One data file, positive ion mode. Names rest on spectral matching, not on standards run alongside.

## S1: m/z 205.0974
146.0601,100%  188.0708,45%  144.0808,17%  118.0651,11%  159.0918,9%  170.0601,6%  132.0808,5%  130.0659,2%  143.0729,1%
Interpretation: [M+H]+, C11H12N2O2, c1[nH]c2ccccc2c1CC(N)C(=O)O, Tryptophan [level 2]. Compound class: Organoheterocyclic compounds / Indoles and derivatives. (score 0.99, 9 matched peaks). RT = 6.4 min.
Peak assignments: 118.0651 = C8H8N+; 130.0659 = C9H8N+ indolylmethyl (quinolinium); 132.0808 = C9H10N+; 144.0808 = C10H10N+; 146.0601 = C9H8NO+; 159.0918 = C10H11N2+ tryptophan immonium; 170.0601 = C11H8NO+; 188.0708 = C11H10NO2+

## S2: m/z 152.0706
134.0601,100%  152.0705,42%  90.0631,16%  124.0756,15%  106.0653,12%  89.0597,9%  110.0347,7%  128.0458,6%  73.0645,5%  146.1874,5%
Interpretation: Ion C8H10NO2+, likely [M+H]+ of C8H9NO2; structure open. RT = 6.6 min.
Possible structures (probability): 16% 2-Amino-3-methylbenzoic acid, Cc1cccc(C(=O)O)c1N as [M+H]+; 4% pyridoxine, Cc1ncc(CO)c(CO)c1O as [M+H-H2O]+; 4% N-Methylanthranilic Acid, CNc1ccccc1C(=O)O as [M+H]+; 76% none of these
Peak assignments: 106.0653 = C7H8N+; 124.0756 = C7H10NO+; 134.0601 = C8H8NO+; 152.0705 = C8H10NO2+ (precursor)

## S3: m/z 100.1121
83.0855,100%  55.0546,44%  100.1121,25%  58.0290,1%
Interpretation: The ion is C6H14N+. Class: Organonitrogen compounds. RT = 6.6 min.
Peak assignments: 55.0546 = C4H7+; 83.0855 = C6H11+; 100.1121 = C6H14N+ (precursor)

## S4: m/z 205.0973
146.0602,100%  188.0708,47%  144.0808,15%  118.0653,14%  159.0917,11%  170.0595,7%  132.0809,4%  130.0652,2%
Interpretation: Neutral formula C11H12N2O2 ([M+H]+); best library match Tryptophan, SMILES c12ccccc1c(CC(N)C(=O)O)c[nH]2. Alternative with the same formula: O=C(O)CNCc1c[nH]c2ccccc12. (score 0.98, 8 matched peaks). RT = 6.6 min.
Peak assignments: 118.0653 = C8H8N+; 130.0652 = C9H8N+; 132.0809 = C9H10N+; 144.0808 = C10H10N+; 146.0602 = C9H8NO+; 159.0917 = C10H11N2+; 170.0595 = C11H8NO+; 188.0708 = C11H10NO2+

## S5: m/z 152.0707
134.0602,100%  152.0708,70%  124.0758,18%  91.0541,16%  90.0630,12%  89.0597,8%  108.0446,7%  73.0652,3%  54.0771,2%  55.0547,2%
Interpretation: The ion is C8H10NO2+. RT = 6.3 min.
Possible structures for C8H11NO3 [M+H-H2O]+ (probability): 30% pyridoxine, Cc1ncc(CO)c(CO)c1O; 70% none of these
Peak assignments: 91.0541 = C7H7+; 108.0446 = C6H6NO+; 124.0758 = C7H10NO+; 134.0602 = C8H8NO+; 152.0708 = C8H10NO2+ (precursor)

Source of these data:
Sample origin: Mus musculus
MS platform: Q Exactive
Method: Q Exactive; 13C6-glucose labelling
Material: bone marrow-derived macrophages
Title: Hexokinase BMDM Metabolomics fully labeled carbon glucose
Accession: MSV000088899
